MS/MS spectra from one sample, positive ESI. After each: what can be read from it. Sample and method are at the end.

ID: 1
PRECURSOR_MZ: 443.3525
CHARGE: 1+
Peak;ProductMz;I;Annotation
1;165.0913;100;C10H13O2+
2;81.0701;14;C6H9+
3;205.1225;12;C13H17O2+
4;95.0857;12;C7H11+
5;109.1014;10;C8H13+
6;149.0964;9;C10H13O+
7;166.0946;8;
8;177.0911;8;C11H13O2+
9;151.0756;7;C9H11O2+
10;191.1069;7;C12H15O2+
END
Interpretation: The ion is C29H47O3+. (p = 1.00). Elutes at 5.9 min.
Ranked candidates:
- 13'-carboxy-alpha-tocopherol, Cc1c(C)c2c(c(C)c1O)CCC(C)(CCCC(C)CCCC(C)CCCC(C)C(=O)O)O2 as [M+H-H2O]+: 0.14
- CC(C)=CCCC(C)=CCCC(C)=CCCC(C)(O)CCc1c(C)c(O)c(C)c(C)c1O as [M+H]+: 0.13
- none of these: 0.73

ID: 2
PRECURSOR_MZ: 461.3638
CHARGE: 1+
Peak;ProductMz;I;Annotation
1;165.0913;100;C10H13O2+
2;151.0756;15;C9H11O2+
3;205.1227;13;C13H17O2+
4;81.0702;13;C6H9+
5;95.0856;10;C7H11+
6;166.0946;10;
7;191.1069;9;C12H15O2+
8;149.0964;8;C10H13O+
9;109.1014;8;C8H13+
10;177.0913;7;C11H13O2+
END
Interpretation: The ion is C29H49O4+. (p = 1.00). Elutes at 5.9 min.

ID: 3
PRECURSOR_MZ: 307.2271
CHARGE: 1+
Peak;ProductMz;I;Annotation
1;219.1746;100;C15H23O+
2;57.0340;23;C3H5O+
3;275.2009;21;C18H27O2+
4;119.0857;17;C9H11+
5;93.0700;17;C7H9+
6;220.1780;16;
7;81.0701;16;C6H9+
8;95.0856;15;C7H11+
9;105.0700;14;C8H9+
10;107.0856;14;C8H11+
END
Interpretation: The ion is C19H31O3+. (p = 1.00). Elutes at 5.9 min.

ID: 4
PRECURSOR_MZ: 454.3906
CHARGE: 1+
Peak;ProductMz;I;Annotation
1;85.0286;100;C4H5O2+
2;84.0810;58;C5H10N+
3;454.3900;24;C27H52NO4+ (precursor)
4;165.0913;20;C10H13O2+
5;60.0813;13;C3H10N+
6;129.1024;12;
7;115.0367;12;
8;95.0856;11;C7H11+
9;109.1015;11;C8H13+
10;81.0701;9;C6H9+
END
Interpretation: The ion is C27H52NO4+. Likely class: Fatty Acyls. (p = 0.99). Elutes at 5.9 min.

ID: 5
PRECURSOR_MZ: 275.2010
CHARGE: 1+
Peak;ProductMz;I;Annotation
1;219.1747;100;C15H23O+
2;275.2010;100;C18H27O2+ (precursor)
3;119.0858;34;C9H11+
4;133.1014;33;C10H13+
5;105.0701;27;C8H9+
6;147.1171;23;C11H15+
7;91.0544;20;C7H7+
8;81.0701;16;C6H9+
9;220.1781;16;
10;107.0857;15;C8H11+
END
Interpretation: The ion is C18H27O2+. (p = 1.00) May be an in-source fragment of scan 3. Elutes at 5.9 min.

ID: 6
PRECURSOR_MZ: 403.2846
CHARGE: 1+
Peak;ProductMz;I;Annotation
1;121.1014;100;
2;126.0915;77;
3;81.0702;60;C6H9+
4;109.1014;57;C8H13+
5;95.0857;56;C7H11+
6;107.0857;56;C8H11+
7;385.2744;53;C25H37O3+
8;133.1015;46;C10H13+
9;123.1170;44;C9H15+
10;93.0701;40;C7H9+
END
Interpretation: The ion is C25H39O4+. (p = 1.00). Elutes at 5.9 min.

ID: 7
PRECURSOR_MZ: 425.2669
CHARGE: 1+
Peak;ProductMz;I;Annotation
1;89.0599;100;
2;133.0861;57;
3;239.1493;54;
4;425.2674;53;C25H38NaO4+ (precursor)
5;165.0914;52;C10H13O2+
6;151.0757;33;C9H11O2+
7;95.0856;28;C7H11+
8;191.1070;26;C12H15O2+
9;167.0703;24;C9H11O3+
10;81.0701;23;C6H9+
END
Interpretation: The ion is C25H38NaO4+. Another ion of the same compound would help confirm this. (p = 0.98). Elutes at 5.9 min.

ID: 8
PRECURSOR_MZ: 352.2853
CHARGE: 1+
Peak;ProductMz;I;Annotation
1;275.2008;100;C18H27O2+
2;125.0962;67;C8H13O+
3;107.0857;63;C8H11+
4;219.1746;60;C15H23O+
5;203.1279;52;
6;90.0550;43;
7;95.0855;40;C7H11+
8;81.0702;39;C6H9+
9;57.0704;36;C4H9+
10;79.0546;34;C6H7+
END
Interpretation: The ion is C21H38NO3+. (p = 1.00). Elutes at 5.9 min.

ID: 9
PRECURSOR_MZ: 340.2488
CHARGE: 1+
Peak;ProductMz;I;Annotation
1;123.0806;100;C8H11O+
2;177.0913;43;C11H13O2+
3;95.0494;26;C6H7O+
4;149.0964;23;C10H13O+
5;209.1174;19;C12H17O3+
6;135.0807;15;C9H11O+
7;95.0857;14;C7H11+
8;109.1013;10;C8H13+
9;81.0701;9;C6H9+
10;121.1014;9;
END
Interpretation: The ion is C19H34NO4+. (p = 1.00). Elutes at 6.0 min.

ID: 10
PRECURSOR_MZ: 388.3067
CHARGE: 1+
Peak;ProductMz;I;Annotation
1;81.0702;100;C6H9+
2;95.0857;73;C7H11+
3;109.1015;60;C8H13+
4;67.0547;48;C5H7+
5;279.2325;48;C18H31O2+
6;121.1014;48;
7;135.1170;39;C10H15+
8;261.2216;38;C18H29O+
9;133.1012;34;C10H13+
10;123.1169;32;C9H15+
END
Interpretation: The ion is C21H42NO5+. (p = 1.00). Elutes at 6.0 min.

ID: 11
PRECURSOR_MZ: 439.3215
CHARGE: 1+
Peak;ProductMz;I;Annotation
1;165.0912;100;C10H13O2+
2;205.1226;32;C13H17O2+
3;109.1013;24;C8H13+
4;95.0857;18;C7H11+
5;93.0700;17;C7H9+
6;69.0703;15;C5H9+
7;107.0857;15;C8H11+
8;81.0701;14;C6H9+
9;147.1170;14;C11H15+
10;121.1013;14;
END
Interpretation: The ion is C29H43O3+. (p = 1.00). Elutes at 6.1 min.
Ranked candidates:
- CC(=CCCC(C)=CCCC1(C)CCc2c(C)c(O)c(C)c(C)c2O1)CCC=C(CO)CO as [M+H-H2O]+: 0.15
- CC(=CCCC(C)=CCCC1(C)CCc2c(C)c(O)c(C)c(C)c2O1)CCC=C1COC1 as [M+H]+: 0.04
- CC(=CCCC(C)=CCCC(C)(O)CCc1c(C)c(O)c(C)c(C)c1O)CCC=C1COC1 as [M+H-H2O]+: 0.04
- none of these: 0.77

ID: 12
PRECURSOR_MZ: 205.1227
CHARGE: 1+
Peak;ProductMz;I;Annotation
1;205.1227;100;C13H17O2+ (precursor)
2;149.0963;14;C10H13O+
3;190.0990;14;C12H14O2+•
4;73.0288;13;C3H5O2+
5;187.1119;7;C13H15O+
6;165.1136;7;
7;177.1276;6;C12H17O+
8;149.0229;6;
9;191.1016;5;
10;169.1003;5;
END
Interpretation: The ion is C13H17O2+. (p = 0.98). Elutes at 6.1 min.
Ranked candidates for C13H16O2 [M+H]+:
- 4,5a,6,9,9a,9b-hexahydro-1H-dibenzofuran-4a-carbaldehyde, O=CC12CC=CCC1C1CC=CCC1O2: 0.07
- 3,5,6,8-tetramethyl-2,3-dihydrochromen-4-one, Cc1cc(C)c2c(c1C)C(=O)C(C)CO2: 0.07
- none of these: 0.86

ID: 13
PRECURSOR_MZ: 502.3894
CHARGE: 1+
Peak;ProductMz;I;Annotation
1;165.0912;100;C10H13O2+
2;205.1225;39;C13H17O2+
3;109.1014;29;C8H13+
4;81.0701;26;C6H9+
5;107.0856;22;C8H11+
6;147.1171;18;C11H15+
7;203.1795;18;C15H23+
8;135.1172;18;C10H15+
9;93.0701;18;C7H9+
10;123.1170;16;C9H15+
END
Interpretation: The ion is C31H52NO4+. (p = 0.96). Elutes at 6.1 min.

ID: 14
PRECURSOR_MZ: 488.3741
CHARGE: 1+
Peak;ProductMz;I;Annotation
1;165.0912;100;C10H13O2+
2;205.1227;37;C13H17O2+
3;95.0856;26;C7H11+
4;109.1014;25;C8H13+
5;81.0701;24;C6H9+
6;143.1068;20;C8H15O2+
7;121.1014;20;
8;107.0857;17;C8H11+
9;133.1013;16;C10H13+
10;147.1169;16;C11H15+
END
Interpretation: The ion is C30H50NO4+. (p = 1.00). Elutes at 6.1 min.

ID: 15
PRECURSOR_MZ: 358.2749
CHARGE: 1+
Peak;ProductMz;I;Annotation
1;163.0756;100;C10H11O2+
2;358.2744;45;C23H36NO2+ (precursor)
3;105.0337;33;C7H5O+
4;100.0758;21;C5H10NO+
5;340.2645;9;C23H34NO+
6;101.0792;8;
7;317.2068;7;
8;141.0733;7;
9;165.0914;6;C10H13O2+
10;81.0701;6;C6H9+
END
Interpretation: Formula only (level 4): C23H35NO2, [M+H]+. Elutes at 6.1 min.

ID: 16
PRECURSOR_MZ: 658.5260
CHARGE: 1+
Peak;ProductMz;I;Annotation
1;135.1170;100;C10H15+
2;121.1013;82;
3;277.2165;75;C18H29O2+
4;81.0701;57;C6H9+
5;95.0856;57;C7H11+
6;107.0856;53;C8H11+
7;67.0546;47;C5H7+
8;109.1014;42;C8H13+
9;327.2531;39;C19H35O4+
10;259.2059;39;C18H27O+
END
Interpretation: Ion C37H72NO8+, likely [M+NH4]+ of C37H68O8; structure open. (p = 0.94). Elutes at 6.2 min.

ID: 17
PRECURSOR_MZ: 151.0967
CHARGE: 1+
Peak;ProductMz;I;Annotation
1;89.0599;100;C4H9O2+
2;128.0195;41;
3;100.0245;15;
4;59.0735;11;
5;124.0757;10;
6;105.0034;9;
7;110.0090;9;
8;58.0657;8;
9;93.0700;7;
10;134.0600;7;
END
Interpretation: The ion is C6H15O4+. Possibly formed in the source. (p = 0.99). Elutes at 6.2 min.

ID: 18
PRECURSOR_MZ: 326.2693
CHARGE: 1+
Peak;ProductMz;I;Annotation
1;62.0605;100;C2H8NO+
2;81.0701;54;C6H9+
3;95.0857;48;C7H11+
4;107.0857;46;C8H11+
5;121.1013;44;
6;135.1170;43;C10H15+
7;93.0700;43;C7H9+
8;67.0546;35;C5H7+
9;109.1014;33;C8H13+
10;79.0545;25;C6H7+
END
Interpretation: The ion is C19H36NO3+. (p = 0.96). Elutes at 6.2 min.

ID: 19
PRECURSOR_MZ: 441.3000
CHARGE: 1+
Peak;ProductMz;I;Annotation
1;151.0756;100;C9H11O2+
2;191.1067;43;C12H15O2+
3;95.0856;17;C7H11+
4;109.1013;14;C8H13+
5;205.1225;13;C13H17O2+
6;189.0912;12;C12H13O2+
7;121.1013;12;
8;81.0701;12;C6H9+
9;107.0857;10;C8H11+
10;152.0787;10;
END
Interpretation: Best ion formula, uncertain: C28H41O4+. (p = 0.69). Elutes at 6.2 min.
Ranked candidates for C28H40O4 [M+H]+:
- 13'-carboxy-gamma-tocotrienol, CC(=CCCC(C)=CCCC1(C)CCc2cc(O)c(C)c(C)c2O1)CCC=C(C)C(=O)O: 0.33
- CC(=CCCC1(C)CCc2cc(O)cc(C)c2O1)CCC=C(C)CC(C)C=C(C)C(=O)O: 0.05
- CC(=CCCC(C)=CCCC1(C)CCc2c(C)c(O)cc(C)c2O1)CCC=C(C)C(=O)O: 0.03
- none of these: 0.59

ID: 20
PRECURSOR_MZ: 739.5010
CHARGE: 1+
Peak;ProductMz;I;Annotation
1;86.0966;100;C5H12N+
2;120.0809;32;C8H10N+
3;116.0707;27;C5H10NO2+
4;263.1393;16;C14H19N2O3+
5;89.0598;10;
6;59.0496;8;C3H7O+
7;459.3584;7;C28H47N2O3+
8;69.0703;6;C5H9+
9;233.1653;5;C14H21N2O+
10;87.0999;5;
END
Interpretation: Ion C42H67N4O7+, likely [M+H]+ of C42H66N4O7; structure open. (p = 0.91). Elutes at 6.2 min.
Ranked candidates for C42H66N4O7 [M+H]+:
- CCCCCC=CCC=CCCCCCCCC(=O)NC(C(=O)NC(C(=O)NC(Cc1ccccc1)C(=O)N1CCCC1C(=O)O)C(C)CC)C(C)O (in silico): 0.18
- none of these: 0.82

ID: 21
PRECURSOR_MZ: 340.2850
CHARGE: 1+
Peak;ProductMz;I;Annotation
1;277.2166;100;C18H29O2+
2;151.1120;22;C10H15O+
3;309.2428;20;C19H33O3+
4;278.2198;18;
5;179.1433;15;C12H19O+
6;81.0701;13;C6H9+
7;93.0701;11;C7H9+
8;71.0859;11;C5H11+
9;203.1280;11;
10;107.0857;10;C8H11+
END
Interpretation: The ion is C20H38NO3+. (p = 0.99). Elutes at 6.2 min.

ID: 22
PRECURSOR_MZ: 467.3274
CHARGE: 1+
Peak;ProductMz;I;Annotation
1;188.0708;100;C11H10NO2+
2;159.0919;38;C10H11N2+
3;205.0974;29;C11H13N2O2+
4;146.0603;16;C9H8NO+
5;189.0742;10;
6;130.0653;7;C9H8N+
7;89.0598;6;
8;144.0809;4;C10H10N+
END
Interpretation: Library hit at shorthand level: FA 18:2 amide of tryptophan | C29H42N2O3 | [M+H]+. The chain is known only by its carbons and double bonds. Elutes at 6.3 min.

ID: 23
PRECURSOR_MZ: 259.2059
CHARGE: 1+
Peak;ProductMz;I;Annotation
1;175.1483;100;C13H19+
2;119.0857;54;C9H11+
3;259.2058;46;C18H27O+ (precursor)
4;159.1170;37;C12H15+
5;161.1327;36;C12H17+
6;145.1014;28;C11H13+
7;135.0805;27;C9H11O+
8;201.1636;25;C15H21+
9;85.0650;24;C5H9O+
10;71.0495;23;C4H7O+
END
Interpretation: The ion is C18H27O+. Likely class: Prenol lipids. (p = 1.00). Elutes at 6.3 min.

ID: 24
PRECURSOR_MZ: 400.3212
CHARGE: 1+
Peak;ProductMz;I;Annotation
1;121.0650;100;C8H9O+
2;138.0915;24;C8H12NO+
3;81.0701;18;C6H9+
4;95.0856;14;C7H11+
5;69.0703;14;C5H9+
6;97.1013;10;C7H13+
7;400.3223;10;C26H42NO2+ (precursor)
8;109.1014;9;C8H13+
9;107.0857;9;C8H11+
10;119.0856;9;C9H11+
END
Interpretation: C26H41NO2, [M+H]+: FA 18:2 amide of tyramine or an isomer (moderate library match). Double-bond position and branching are not determined. Elutes at 6.3 min.

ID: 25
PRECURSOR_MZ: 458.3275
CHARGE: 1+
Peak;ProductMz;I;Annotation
1;136.0759;100;C8H10NO+
2;196.0970;80;C10H14NO3+
3;179.0705;68;C10H11O3+
4;137.0599;21;C8H9O2+
5;165.0912;14;
6;81.0702;13;C6H9+
7;95.0857;12;C7H11+
8;137.0793;9;
9;119.0493;9;C8H7O+
10;180.0738;9;
END
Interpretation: Level 3: related to FA 18:2 amide of tyrosine, with +CH2 (+14.0157 Da). So [M+H]+ of C28H43NO4. Most simply one more CH2 (methylated form or homolog), position undetermined. The link is tentative. Elutes at 6.3 min.

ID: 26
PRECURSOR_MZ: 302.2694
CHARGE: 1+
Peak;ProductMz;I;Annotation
1;235.2059;100;C16H27O+
2;95.0856;82;C7H11+
3;217.1954;73;C16H25+
4;109.1014;62;C8H13+
5;81.0701;57;C6H9+
6;207.2109;50;C15H27+
7;253.2164;37;C16H29O2+
8;123.1169;35;C9H15+
9;69.0703;30;C5H9+
10;97.1013;29;C7H13+
END
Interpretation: Ion C17H36NO3+, likely [M+NH4]+ of C17H32O3; structure open. (p = 0.99). Elutes at 6.3 min.

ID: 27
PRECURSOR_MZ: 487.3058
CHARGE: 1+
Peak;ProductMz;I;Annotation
1;197.0810;100;C10H13O4+
2;95.0857;21;C7H11+
3;81.0702;15;C6H9+
4;107.0857;11;C8H11+
5;109.1014;10;C8H13+
6;198.0842;10;
7;93.0700;9;C7H9+
8;237.1134;9;C13H17O4+
9;121.1012;8;
10;151.0757;7;C9H11O2+
END
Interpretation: The ion is C29H43O6+. (p = 1.00). Elutes at 6.4 min.

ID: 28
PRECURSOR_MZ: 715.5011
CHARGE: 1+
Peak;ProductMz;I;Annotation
1;86.0967;100;C5H12N+
2;120.0810;28;C8H10N+
3;116.0708;25;C5H10NO2+
4;263.1395;14;C14H19N2O3+
5;89.0599;13;
6;59.0497;9;C3H7O+
7;435.3589;8;C26H47N2O3+
8;69.0703;5;C5H9+
9;133.0862;5;
10;233.1653;4;C14H21N2O+
END
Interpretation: Ion C40H67N4O7+, likely [M+H]+ of C40H66N4O7; structure open. (p = 0.93). Elutes at 6.5 min.

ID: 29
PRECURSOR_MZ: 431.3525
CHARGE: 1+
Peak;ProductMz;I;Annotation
1;151.0756;100;C9H11O2+
2;149.0963;58;C10H13O+
3;165.0912;41;C10H13O2+
4;191.1069;31;C12H15O2+
5;119.0858;25;C9H11+
6;189.1276;22;C13H17O+
7;177.0913;20;C11H13O2+
8;205.1225;18;C13H17O2+
9;95.0857;15;C7H11+
10;69.0702;14;C5H9+
END
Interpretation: The ion is C28H47O3+. (p = 0.99). Elutes at 6.5 min.

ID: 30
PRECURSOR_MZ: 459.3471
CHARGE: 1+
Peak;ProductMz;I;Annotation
1;165.0913;100;C10H13O2+
2;205.1226;15;C13H17O2+
3;81.0701;14;C6H9+
4;95.0856;11;C7H11+
5;149.0964;11;C10H13O+
6;69.0703;10;C5H9+
7;166.0946;10;
8;109.1013;9;C8H13+
9;191.1068;8;C12H15O2+
10;177.0912;7;C11H13O2+
END
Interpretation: The ion is C29H47O4+. Likely class: Prenol lipids. (p = 1.00). Elutes at 6.5 min.

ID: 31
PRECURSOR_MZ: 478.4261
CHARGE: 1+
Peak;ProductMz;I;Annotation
1;109.1013;100;C8H13+
2;95.0857;97;C7H11+
3;81.0701;72;C6H9+
4;121.1014;65;
5;135.1169;59;C10H15+
6;107.0857;56;C8H11+
7;123.1169;51;C9H15+
8;149.1328;47;C11H17+
9;93.0700;41;C7H9+
10;165.0912;38;C10H13O2+
END
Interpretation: The ion is C30H56NO3+. Likely class: Prenol lipids. (p = 1.00). Elutes at 6.6 min.

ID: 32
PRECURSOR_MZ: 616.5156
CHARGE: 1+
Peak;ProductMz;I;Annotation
1;279.2322;100;C18H31O2+
2;81.0701;67;C6H9+
3;95.0857;58;C7H11+
4;297.2428;49;C18H33O3+
5;109.1014;40;C8H13+
6;217.1954;33;C16H25+
7;235.2059;32;C16H27O+
8;135.1170;30;C10H15+
9;121.1013;29;
10;67.0546;29;C5H7+
END
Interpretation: The ion is C35H70NO7+. (p = 1.00). Elutes at 6.6 min.

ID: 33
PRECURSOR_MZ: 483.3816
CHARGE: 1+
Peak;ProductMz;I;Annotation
1;483.3810;100;C30H52NaO3+ (precursor)
2;321.2770;71;C19H38NaO2+
3;89.0599;59;
4;133.0861;41;
5;283.1757;25;
6;187.0366;13;C9H8NaO3+
7;81.0702;9;C6H9+
8;109.1014;8;C8H13+
9;322.2801;8;
10;284.1793;8;
END
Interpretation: Ion C30H52NaO3+, likely [M+Na]+ of C30H52O3; structure open. Another ion of the same compound would help confirm this. (p = 0.90). Elutes at 6.6 min.

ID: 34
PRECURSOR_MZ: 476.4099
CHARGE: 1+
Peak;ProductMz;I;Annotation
1;95.0857;100;C7H11+
2;121.1013;75;
3;109.1014;74;C8H13+
4;107.0857;68;C8H11+
5;81.0701;56;C6H9+
6;149.1328;42;C11H17+
7;135.1169;40;C10H15+
8;123.1170;34;C9H15+
9;133.1014;32;C10H13+
10;119.0857;31;C9H11+
END
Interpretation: The ion is C30H54NO3+. (p = 1.00). Elutes at 6.6 min.

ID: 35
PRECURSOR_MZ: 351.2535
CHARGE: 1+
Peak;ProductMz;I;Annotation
1;235.1696;100;C15H23O2+
2;57.0704;20;C4H9+
3;236.1729;19;
4;85.0650;16;C5H9O+
5;151.0966;6;C6H15O4+
6;89.0599;4;
END
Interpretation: Ion C21H35O4+, likely [M+H]+ of C21H34O4; structure open. (p = 0.94). Elutes at 6.6 min.

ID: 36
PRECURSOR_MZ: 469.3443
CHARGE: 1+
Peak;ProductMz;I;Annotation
1;188.0708;100;C11H10NO2+
2;159.0920;40;C10H11N2+
3;205.0975;32;C11H13N2O2+
4;146.0602;18;C9H8NO+
5;89.0598;14;
6;189.0740;12;
7;133.0861;6;
8;160.0954;4;
9;423.3377;4;C28H43N2O+
END
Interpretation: Ion C29H45N2O3+, likely [M+H]+ of C29H44N2O3; structure open. Likely class: Carboxylic acids and derivatives. (p = 0.97). Elutes at 6.6 min.

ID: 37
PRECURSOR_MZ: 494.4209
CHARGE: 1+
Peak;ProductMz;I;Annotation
1;165.0912;100;C10H13O2+
2;427.3573;23;C29H47O2+
3;69.0703;20;C5H9+
4;83.0858;14;C6H11+
5;205.1226;14;C13H17O2+
6;166.0946;9;
7;81.0702;9;C6H9+
8;95.0856;8;C7H11+
9;428.3606;8;
10;163.1119;7;C11H15O+
END
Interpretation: The ion is C30H56NO4+. (p = 0.99). Elutes at 6.7 min.

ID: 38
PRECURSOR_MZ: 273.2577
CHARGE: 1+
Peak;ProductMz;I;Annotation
1;81.0702;100;C6H9+
2;95.0856;98;C7H11+
3;149.1326;85;C11H17+
4;273.2577;83;C20H33+ (precursor)
5;109.1012;78;C8H13+
6;121.1012;71;
7;107.0856;63;C8H11+
8;123.1168;62;C9H15+
9;163.1484;54;C12H19+
10;161.1328;47;C12H17+
END
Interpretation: The ion is C20H33+. (p = 1.00). Elutes at 6.7 min.

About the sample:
Species: Mus musculus
Acquired on: Q Exactive
Preparation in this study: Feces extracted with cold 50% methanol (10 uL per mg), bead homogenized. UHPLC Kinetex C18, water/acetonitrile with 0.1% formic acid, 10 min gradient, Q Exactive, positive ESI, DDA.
Material: feces
Method: C18 positive mode DDA Q Exactive
Data set: Maternal Infant Mouse Antibiotics
